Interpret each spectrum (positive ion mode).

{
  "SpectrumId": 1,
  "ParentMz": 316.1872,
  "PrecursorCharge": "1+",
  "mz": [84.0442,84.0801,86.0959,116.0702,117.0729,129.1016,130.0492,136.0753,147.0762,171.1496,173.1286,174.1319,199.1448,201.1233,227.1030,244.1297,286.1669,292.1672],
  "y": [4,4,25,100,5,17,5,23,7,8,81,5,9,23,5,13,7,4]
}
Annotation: Fragment formulas: 173.1286 C8H17N2O2+, 136.0753 C8H10NO+, 116.0702 C5H10NO2+, 86.0959 C5H12N+. Ion C14H26N3O5+, likely [M+H]+ of C14H25N3O5; structure open. Observed at 1.6 min.

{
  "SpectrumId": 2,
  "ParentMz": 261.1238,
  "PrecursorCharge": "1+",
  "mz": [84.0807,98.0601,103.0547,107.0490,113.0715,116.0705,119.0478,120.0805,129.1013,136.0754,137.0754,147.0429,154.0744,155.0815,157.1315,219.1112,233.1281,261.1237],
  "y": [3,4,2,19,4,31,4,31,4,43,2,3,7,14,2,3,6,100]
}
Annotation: Fragments: 233.1281 C13H17N2O2+, 155.0815 C7H11N2O2+, 136.0754 C8H10NO+, 120.0805 C8H10N+, 116.0705 C5H10NO2+, 107.0490 C7H7O+. The ion is C14H17N2O3+. Likely class: Carboxylic acids and derivatives. Observed at 1.7 min.

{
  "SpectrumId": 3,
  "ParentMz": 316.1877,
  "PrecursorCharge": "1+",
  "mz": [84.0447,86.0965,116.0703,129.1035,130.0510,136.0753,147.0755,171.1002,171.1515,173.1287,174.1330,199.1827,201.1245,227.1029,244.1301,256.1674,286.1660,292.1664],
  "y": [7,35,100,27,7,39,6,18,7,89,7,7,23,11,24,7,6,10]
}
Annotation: Main product ions: 227.1029 C10H15N2O4+, 173.1287 C8H17N2O2+, 171.1002 C9H15O3+, 136.0753 C8H10NO+, 116.0703 C5H10NO2+, 86.0965 C5H12N+. Ion C14H26N3O5+, likely [M+H]+ of C14H25N3O5; structure open. Observed at 1.7 min.

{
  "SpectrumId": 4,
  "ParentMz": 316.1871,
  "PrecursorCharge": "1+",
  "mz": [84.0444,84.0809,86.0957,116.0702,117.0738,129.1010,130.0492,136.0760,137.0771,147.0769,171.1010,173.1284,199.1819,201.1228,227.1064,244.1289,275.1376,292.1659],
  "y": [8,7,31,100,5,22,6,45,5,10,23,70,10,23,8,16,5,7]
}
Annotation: Ion C14H26N3O5+, likely [M+H]+ of C14H25N3O5; structure open. Observed at 1.7 min.

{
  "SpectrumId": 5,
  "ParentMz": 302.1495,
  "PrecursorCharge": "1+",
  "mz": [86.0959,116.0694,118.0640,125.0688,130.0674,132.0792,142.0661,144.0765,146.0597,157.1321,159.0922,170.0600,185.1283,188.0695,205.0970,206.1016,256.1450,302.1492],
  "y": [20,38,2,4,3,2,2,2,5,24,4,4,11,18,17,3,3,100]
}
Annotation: Ion C16H20N3O3+, likely [M+H]+ of C16H19N3O3; structure open. Likely class: Carboxylic acids and derivatives. Observed at 1.7 min.
Possible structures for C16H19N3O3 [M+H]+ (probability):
  prolyltryptophan, O=C(O)C(Cc1c[nH]c2ccccc12)NC(=O)C1CCCN1 (0.47)
  trp-pro, NC(Cc1c[nH]c2ccccc12)C(=O)N1CCCC1C(=O)O (0.06)
  none of these (0.47)

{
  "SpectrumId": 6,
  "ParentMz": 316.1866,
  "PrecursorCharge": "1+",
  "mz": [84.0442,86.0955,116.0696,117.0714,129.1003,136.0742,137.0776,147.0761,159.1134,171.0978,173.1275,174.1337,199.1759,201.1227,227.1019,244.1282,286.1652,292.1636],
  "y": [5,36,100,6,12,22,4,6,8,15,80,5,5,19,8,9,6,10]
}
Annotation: Ion C14H26N3O5+, likely [M+H]+ of C14H25N3O5; structure open. Observed at 1.7 min.

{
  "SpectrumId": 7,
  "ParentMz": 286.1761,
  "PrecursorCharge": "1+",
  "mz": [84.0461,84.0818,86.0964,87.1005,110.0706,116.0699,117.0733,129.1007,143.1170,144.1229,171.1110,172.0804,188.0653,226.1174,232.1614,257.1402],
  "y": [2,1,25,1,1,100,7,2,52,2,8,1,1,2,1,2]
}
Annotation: Ion C13H24N3O4+, likely [M+H]+ of C13H23N3O4; structure open. Likely class: Carboxylic acids and derivatives. Observed at 1.7 min.
Possible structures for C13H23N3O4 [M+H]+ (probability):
  Gly-Leu-Pro, CC(C)CC(NC(=O)CN)C(=O)N1CCCC1C(=O)O (0.26)
  Gly-Ile-Pro, CCC(C)C(NC(=O)CN)C(=O)N1CCCC1C(=O)O (0.11)
  CC(C)CC(N)C(=O)NCC(=O)N1CCCC1C(=O)O (0.05)
  none of these (0.58)

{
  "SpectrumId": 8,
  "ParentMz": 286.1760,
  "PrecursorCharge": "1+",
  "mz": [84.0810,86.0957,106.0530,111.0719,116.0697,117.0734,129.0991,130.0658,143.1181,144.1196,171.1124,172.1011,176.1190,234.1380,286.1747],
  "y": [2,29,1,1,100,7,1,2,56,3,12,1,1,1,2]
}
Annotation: Ion C13H24N3O4+, likely [M+H]+ of C13H23N3O4; structure open. Likely class: Carboxylic acids and derivatives. Observed at 1.8 min.
Possible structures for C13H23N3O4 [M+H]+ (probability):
  Gly-Leu-Pro, CC(C)CC(NC(=O)CN)C(=O)N1CCCC1C(=O)O (0.14)
  Ala-Val-Pro, CC(N)C(=O)NC(C(=O)N1CCCC1C(=O)O)C(C)C (0.09)
  Gly-Ile-Pro, CCC(C)C(NC(=O)CN)C(=O)N1CCCC1C(=O)O (0.06)
  CC(C)CC(N)C(=O)NCC(=O)N1CCCC1C(=O)O (0.06)
  Val-Ala-Pro, CC(NC(=O)C(N)C(C)C)C(=O)N1CCCC1C(=O)O (0.03)
  none of these (0.62)

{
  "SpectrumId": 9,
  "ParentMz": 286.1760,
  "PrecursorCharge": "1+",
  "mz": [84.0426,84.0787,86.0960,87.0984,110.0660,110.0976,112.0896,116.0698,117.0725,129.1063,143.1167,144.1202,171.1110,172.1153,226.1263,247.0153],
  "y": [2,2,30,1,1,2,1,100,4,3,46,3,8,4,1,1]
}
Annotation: Ion C13H24N3O4+, likely [M+H]+ of C13H23N3O4; structure open. Likely class: Carboxylic acids and derivatives. Observed at 1.8 min.
Possible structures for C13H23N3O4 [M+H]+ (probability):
  Gly-Leu-Pro, CC(C)CC(NC(=O)CN)C(=O)N1CCCC1C(=O)O (0.26)
  Gly-Ile-Pro, CCC(C)C(NC(=O)CN)C(=O)N1CCCC1C(=O)O (0.11)
  CC(C)CC(N)C(=O)NCC(=O)N1CCCC1C(=O)O (0.05)
  none of these (0.58)

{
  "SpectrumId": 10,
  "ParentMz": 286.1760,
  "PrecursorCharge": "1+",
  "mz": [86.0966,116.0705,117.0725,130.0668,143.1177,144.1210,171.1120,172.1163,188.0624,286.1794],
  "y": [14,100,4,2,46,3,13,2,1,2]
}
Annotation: Ion C13H24N3O4+, likely [M+H]+ of C13H23N3O4; structure open. Likely class: Carboxylic acids and derivatives. Observed at 1.8 min.
Possible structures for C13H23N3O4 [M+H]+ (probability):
  Gly-Leu-Pro, CC(C)CC(NC(=O)CN)C(=O)N1CCCC1C(=O)O (0.14)
  Ala-Val-Pro, CC(N)C(=O)NC(C(=O)N1CCCC1C(=O)O)C(C)C (0.09)
  Gly-Ile-Pro, CCC(C)C(NC(=O)CN)C(=O)N1CCCC1C(=O)O (0.06)
  CC(C)CC(N)C(=O)NCC(=O)N1CCCC1C(=O)O (0.06)
  Val-Ala-Pro, CC(NC(=O)C(N)C(C)C)C(=O)N1CCCC1C(=O)O (0.03)
  none of these (0.62)

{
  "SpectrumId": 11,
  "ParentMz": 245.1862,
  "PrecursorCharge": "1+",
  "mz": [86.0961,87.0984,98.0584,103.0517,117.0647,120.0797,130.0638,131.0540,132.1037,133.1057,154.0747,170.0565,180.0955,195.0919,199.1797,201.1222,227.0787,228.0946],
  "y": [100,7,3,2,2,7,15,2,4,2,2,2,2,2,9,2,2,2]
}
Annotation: Assigned ions: 130.0638 C9H8N+, 86.0961 C5H12N+. Ion C12H25N2O3+, likely [M+H]+ of C12H24N2O3; structure open. Likely class: Carboxylic acids and derivatives. Observed at 1.8 min.

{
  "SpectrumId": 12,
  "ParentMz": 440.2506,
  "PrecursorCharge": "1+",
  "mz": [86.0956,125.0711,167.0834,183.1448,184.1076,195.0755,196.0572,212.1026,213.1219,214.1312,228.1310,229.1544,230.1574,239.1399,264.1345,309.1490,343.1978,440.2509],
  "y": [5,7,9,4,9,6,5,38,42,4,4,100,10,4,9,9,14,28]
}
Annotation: Ion C20H34N5O6+, likely [M+H]+ of C20H33N5O6; structure open. Observed at 1.8 min.
Possible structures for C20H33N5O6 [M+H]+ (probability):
  CC(C)CC(NC(=O)C1CCCN1C(=O)C(CC(N)=O)NC(=O)C1CCCN1)C(=O)O (in silico) (0.09)
  CCC(C)C(NC(=O)C1CCCN1C(=O)C(CC(N)=O)NC(=O)C1CCCN1)C(=O)O (in silico) (0.06)
  none of these (0.85)

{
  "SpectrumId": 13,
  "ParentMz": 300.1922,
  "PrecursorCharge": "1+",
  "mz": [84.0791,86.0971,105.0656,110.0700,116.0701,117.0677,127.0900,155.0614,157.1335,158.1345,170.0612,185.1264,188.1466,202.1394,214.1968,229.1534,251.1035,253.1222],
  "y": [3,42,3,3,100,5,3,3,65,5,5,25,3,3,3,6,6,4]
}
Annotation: Fragments: 157.1335 C8H17N2O+, 116.0701 C5H10NO2+, 86.0971 C5H12N+. Ion C14H26N3O4+, likely [M+H]+ of C14H25N3O4; structure open. Likely class: Carboxylic acids and derivatives. Observed at 1.8 min.
Possible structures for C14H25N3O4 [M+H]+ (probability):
  Ala-Ile-Pro, CCC(C)C(NC(=O)C(C)N)C(=O)N1CCCC1C(=O)O (0.11)
  Ala-Leu-Pro, CC(C)CC(NC(=O)C(C)N)C(=O)N1CCCC1C(=O)O (0.09)
  none of these (0.80)

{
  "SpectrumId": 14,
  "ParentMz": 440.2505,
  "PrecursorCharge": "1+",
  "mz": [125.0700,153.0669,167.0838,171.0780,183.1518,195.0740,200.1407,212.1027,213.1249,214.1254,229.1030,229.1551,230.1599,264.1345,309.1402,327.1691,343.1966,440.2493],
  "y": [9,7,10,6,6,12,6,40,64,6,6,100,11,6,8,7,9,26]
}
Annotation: Fragment formulas: 229.1551 C11H21N2O3+, 212.1027 C9H14N3O3+. Ion C20H34N5O6+, likely [M+H]+ of C20H33N5O6; structure open. Observed at 1.8 min.
Possible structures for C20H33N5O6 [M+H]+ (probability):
  CC(C)CC(NC(=O)C1CCCN1C(=O)C(CC(N)=O)NC(=O)C1CCCN1)C(=O)O (in silico) (0.09)
  CCC(C)C(NC(=O)C1CCCN1C(=O)C(CC(N)=O)NC(=O)C1CCCN1)C(=O)O (in silico) (0.06)
  none of these (0.85)

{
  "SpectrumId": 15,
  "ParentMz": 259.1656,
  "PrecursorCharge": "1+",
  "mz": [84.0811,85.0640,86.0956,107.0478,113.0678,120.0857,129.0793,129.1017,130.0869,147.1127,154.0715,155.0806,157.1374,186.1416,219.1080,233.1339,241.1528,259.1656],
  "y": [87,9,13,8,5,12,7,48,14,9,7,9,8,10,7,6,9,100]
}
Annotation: Ion C12H23N2O4+, likely [M+H]+ of C12H22N2O4; structure open. Likely class: Carboxylic acids and derivatives. Observed at 1.9 min.
Possible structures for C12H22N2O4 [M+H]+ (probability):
  N6-Cyclopentyloxycarbon-yl-lysine (Cyc), NC(CCCCNC(=O)OC1CCCC1)C(=O)O (0.14)
  NCCCCC(NC(=O)C1CCOCC1)C(=O)O (in silico) (0.03)
  none of these (0.83)

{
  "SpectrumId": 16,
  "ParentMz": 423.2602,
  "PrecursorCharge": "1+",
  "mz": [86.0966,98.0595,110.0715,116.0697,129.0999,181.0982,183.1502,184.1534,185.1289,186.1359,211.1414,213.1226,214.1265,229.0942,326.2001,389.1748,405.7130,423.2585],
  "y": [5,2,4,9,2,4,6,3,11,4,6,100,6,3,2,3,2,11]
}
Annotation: Ion C21H35N4O5+, likely [M+H]+ of C21H34N4O5; structure open. Likely class: Polypeptides. Observed at 1.9 min.
Possible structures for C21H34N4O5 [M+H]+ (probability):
  CCC(C)C(NC(=O)C1CCCN1)C(=O)N1CCCC1C(=O)N1CCCC1C(=O)O (in silico) (0.08)
  CC(C)CC(NC(=O)C1CCCN1)C(=O)N1CCCC1C(=O)N1CCCC1C(=O)O (in silico) (0.04)
  none of these (0.88)

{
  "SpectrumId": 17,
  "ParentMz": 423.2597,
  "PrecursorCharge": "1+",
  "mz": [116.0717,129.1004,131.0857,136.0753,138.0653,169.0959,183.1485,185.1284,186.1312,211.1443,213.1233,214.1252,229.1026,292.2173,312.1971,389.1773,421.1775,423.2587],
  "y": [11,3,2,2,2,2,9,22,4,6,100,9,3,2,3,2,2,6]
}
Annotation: Assigned ions: 213.1233 C10H17N2O3+, 211.1443 C11H19N2O2+, 185.1284 C9H17N2O2+, 183.1485 C10H19N2O+. Ion C21H35N4O5+, likely [M+H]+ of C21H34N4O5; structure open. Likely class: Polypeptides. Observed at 2.0 min.
Possible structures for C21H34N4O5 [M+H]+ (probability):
  CCC(C)C(NC(=O)C1CCCN1)C(=O)N1CCCC1C(=O)N1CCCC1C(=O)O (in silico) (0.08)
  CC(C)CC(NC(=O)C1CCCN1)C(=O)N1CCCC1C(=O)N1CCCC1C(=O)O (in silico) (0.04)
  none of these (0.88)

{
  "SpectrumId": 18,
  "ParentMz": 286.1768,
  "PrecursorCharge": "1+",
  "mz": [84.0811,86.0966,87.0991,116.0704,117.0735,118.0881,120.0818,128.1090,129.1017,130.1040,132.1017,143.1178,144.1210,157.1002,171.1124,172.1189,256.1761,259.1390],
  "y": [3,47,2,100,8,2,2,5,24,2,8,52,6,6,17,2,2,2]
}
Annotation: The ion is C13H24N3O4+. Likely class: Carboxylic acids and derivatives. May be an in-source fragment. Observed at 2.0 min.

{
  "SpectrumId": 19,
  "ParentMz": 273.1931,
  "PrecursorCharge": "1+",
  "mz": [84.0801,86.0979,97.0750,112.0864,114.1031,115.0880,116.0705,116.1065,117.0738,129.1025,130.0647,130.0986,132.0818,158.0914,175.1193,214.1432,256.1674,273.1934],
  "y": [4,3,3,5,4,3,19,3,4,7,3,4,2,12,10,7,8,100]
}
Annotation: Assigned ions: 175.1193 C6H15N4O2+, 158.0914 C6H12N3O2+, 129.1025 C6H13N2O+, 116.0705 C5H10NO2+. Ion C12H25N4O3+, likely [M+H]+ of C12H24N4O3; structure open. Likely class: Carboxylic acids and derivatives. Observed at 2.0 min.
Possible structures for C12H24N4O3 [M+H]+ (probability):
  Arg-C6:0, CCCCCC(=O)NC(CCCNC(=N)N)C(=O)O (in silico) (0.11)
  none of these (0.89)

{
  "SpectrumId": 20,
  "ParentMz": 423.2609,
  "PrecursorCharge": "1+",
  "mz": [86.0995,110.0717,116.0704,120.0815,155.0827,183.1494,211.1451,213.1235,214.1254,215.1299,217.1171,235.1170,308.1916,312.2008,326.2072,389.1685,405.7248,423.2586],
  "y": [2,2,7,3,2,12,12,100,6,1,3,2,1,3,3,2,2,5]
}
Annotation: Ion C21H35N4O5+, likely [M+H]+ of C21H34N4O5; structure open. Likely class: Polypeptides. Observed at 2.0 min.
Possible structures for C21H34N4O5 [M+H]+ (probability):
  CCC(C)C(NC(=O)C1CCCN1)C(=O)N1CCCC1C(=O)N1CCCC1C(=O)O (in silico) (0.08)
  CC(C)CC(NC(=O)C1CCCN1)C(=O)N1CCCC1C(=O)N1CCCC1C(=O)O (in silico) (0.04)
  none of these (0.88)

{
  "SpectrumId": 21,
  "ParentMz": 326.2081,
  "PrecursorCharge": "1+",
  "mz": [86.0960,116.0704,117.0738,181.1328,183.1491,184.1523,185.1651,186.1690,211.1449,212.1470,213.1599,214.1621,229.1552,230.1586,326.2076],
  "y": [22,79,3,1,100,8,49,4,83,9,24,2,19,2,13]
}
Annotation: Fragments: 211.1449 C11H19N2O2+, 183.1491 C10H19N2O+, 116.0704 C5H10NO2+. Ion C16H28N3O4+, likely [M+H]+ of C16H27N3O4; structure open. Observed at 2.0 min.
Possible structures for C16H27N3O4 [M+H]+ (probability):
  Pro-Ile-Pro, CCC(C)C(NC(=O)C1CCCN1)C(=O)N1CCCC1C(=O)O (0.22)
  Pro-Leu-Pro, CC(C)CC(NC(=O)C1CCCN1)C(=O)N1CCCC1C(=O)O (0.11)
  Ile-Pro-Pro, CCC(C)C(N)C(=O)N1CCCC1C(=O)N1CCCC1C(=O)O (0.07)
  none of these (0.60)

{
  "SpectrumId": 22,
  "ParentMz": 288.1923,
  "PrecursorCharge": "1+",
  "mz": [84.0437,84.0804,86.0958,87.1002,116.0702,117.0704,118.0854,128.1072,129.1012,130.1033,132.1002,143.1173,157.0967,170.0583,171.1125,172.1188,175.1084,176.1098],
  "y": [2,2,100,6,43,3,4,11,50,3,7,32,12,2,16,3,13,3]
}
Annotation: Ion C13H26N3O4+, likely [M+H]+ of C13H25N3O4; structure open. Likely class: Polypeptides. Observed at 2.0 min.
Possible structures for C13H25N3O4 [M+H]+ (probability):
  Leu-Gly-Val, CC(C)CC(N)C(=O)NCC(=O)NC(C(=O)O)C(C)C (0.28)
  Ile-Gly-Val, CCC(C)C(N)C(=O)NCC(=O)NC(C(=O)O)C(C)C (0.17)
  none of these (0.55)

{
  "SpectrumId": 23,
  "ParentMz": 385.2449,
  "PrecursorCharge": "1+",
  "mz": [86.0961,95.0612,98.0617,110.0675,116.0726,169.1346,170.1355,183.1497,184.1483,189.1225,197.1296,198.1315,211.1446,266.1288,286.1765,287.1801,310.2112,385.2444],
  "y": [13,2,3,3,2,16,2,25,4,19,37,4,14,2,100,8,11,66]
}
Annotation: Ion C18H33N4O5+, likely [M+H]+ of C18H32N4O5; structure open. Likely class: Polypeptides. Observed at 2.1 min.
Possible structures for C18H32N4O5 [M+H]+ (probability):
  CC(C)CC(NC(=O)C1CCCN1C(=O)C(N)C(C)C)C(=O)NCC(=O)O (in silico) (0.15)
  CCC(C)C(NC(=O)C1CCCN1C(=O)C(N)C(C)C)C(=O)NCC(=O)O (in silico) (0.04)
  none of these (0.81)

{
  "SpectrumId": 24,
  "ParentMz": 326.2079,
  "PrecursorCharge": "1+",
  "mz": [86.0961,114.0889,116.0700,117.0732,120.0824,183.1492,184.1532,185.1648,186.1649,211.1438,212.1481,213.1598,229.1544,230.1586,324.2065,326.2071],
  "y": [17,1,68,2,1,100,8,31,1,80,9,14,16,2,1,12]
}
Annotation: Ion C16H28N3O4+, likely [M+H]+ of C16H27N3O4; structure open. Observed at 2.1 min.
Possible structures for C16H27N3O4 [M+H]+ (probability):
  Pro-Ile-Pro, CCC(C)C(NC(=O)C1CCCN1)C(=O)N1CCCC1C(=O)O (0.22)
  Pro-Leu-Pro, CC(C)CC(NC(=O)C1CCCN1)C(=O)N1CCCC1C(=O)O (0.11)
  Ile-Pro-Pro, CCC(C)C(N)C(=O)N1CCCC1C(=O)N1CCCC1C(=O)O (0.07)
  none of these (0.60)

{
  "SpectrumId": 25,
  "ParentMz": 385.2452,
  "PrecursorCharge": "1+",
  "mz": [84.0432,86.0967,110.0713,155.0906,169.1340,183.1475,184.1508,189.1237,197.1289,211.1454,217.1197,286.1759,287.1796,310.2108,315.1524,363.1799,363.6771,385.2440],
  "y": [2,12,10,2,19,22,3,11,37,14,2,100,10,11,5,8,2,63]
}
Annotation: Fragments: 286.1759 C13H24N3O4+, 197.1289 C10H17N2O2+, 183.1475 C10H19N2O+, 169.1340 C9H17N2O+. Ion C18H33N4O5+, likely [M+H]+ of C18H32N4O5; structure open. Likely class: Polypeptides. Observed at 2.1 min.
Possible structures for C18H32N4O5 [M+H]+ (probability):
  CC(C)CC(NC(=O)C1CCCN1C(=O)C(N)C(C)C)C(=O)NCC(=O)O (in silico) (0.15)
  CCC(C)C(NC(=O)C1CCCN1C(=O)C(N)C(C)C)C(=O)NCC(=O)O (in silico) (0.04)
  none of these (0.81)

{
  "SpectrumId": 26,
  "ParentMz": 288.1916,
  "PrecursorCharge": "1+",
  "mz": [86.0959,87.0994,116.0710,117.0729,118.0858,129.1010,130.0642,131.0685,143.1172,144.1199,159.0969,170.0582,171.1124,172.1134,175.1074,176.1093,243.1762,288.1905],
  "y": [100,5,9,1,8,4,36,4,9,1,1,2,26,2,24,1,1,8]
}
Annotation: Ion C13H26N3O4+, likely [M+H]+ of C13H25N3O4; structure open. Observed at 2.1 min.
Possible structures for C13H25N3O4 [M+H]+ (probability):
  Gly-Val-Leu, CC(C)CC(NC(=O)C(NC(=O)CN)C(C)C)C(=O)O (0.10)
  Gly-Leu-Val, CC(C)CC(NC(=O)CN)C(=O)NC(C(=O)O)C(C)C (0.08)
  Leu-Gly-Val, CC(C)CC(N)C(=O)NCC(=O)NC(C(=O)O)C(C)C (0.07)
  Gly-Ile-Val, CCC(C)C(NC(=O)CN)C(=O)NC(C(=O)O)C(C)C (0.06)
  Gly-Val-Ile, CCC(C)C(NC(=O)C(NC(=O)CN)C(C)C)C(=O)O (0.05)
  none of these (0.64)

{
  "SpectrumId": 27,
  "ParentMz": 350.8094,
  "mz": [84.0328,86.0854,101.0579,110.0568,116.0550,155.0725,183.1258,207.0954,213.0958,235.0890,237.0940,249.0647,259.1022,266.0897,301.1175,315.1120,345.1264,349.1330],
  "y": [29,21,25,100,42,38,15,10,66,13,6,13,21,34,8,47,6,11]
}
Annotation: No confident match or formula. Observed at 2.3 min.

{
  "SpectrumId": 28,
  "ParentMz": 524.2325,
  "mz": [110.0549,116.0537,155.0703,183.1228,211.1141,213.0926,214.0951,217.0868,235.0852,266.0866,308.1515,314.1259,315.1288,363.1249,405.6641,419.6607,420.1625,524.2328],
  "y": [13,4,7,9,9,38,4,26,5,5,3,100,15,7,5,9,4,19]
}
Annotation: No confident match or formula. Observed at 2.3 min.

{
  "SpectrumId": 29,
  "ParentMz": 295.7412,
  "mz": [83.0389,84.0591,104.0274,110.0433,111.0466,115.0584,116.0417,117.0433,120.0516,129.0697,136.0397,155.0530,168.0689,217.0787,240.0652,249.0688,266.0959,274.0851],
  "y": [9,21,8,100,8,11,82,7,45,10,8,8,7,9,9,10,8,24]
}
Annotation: Unassigned. Observed at 2.4 min.

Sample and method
Organism listed for the study: Homo sapiens
Acquired on: maXis
Material: culture supernatant
Method: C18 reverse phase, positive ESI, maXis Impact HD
Setting: anaerobic
Strain: Clostridium aldenense WAL-18727
Extract: SPE, 100% methanol elution
Medium: tryptic soy broth
Study: HMP cultures full set
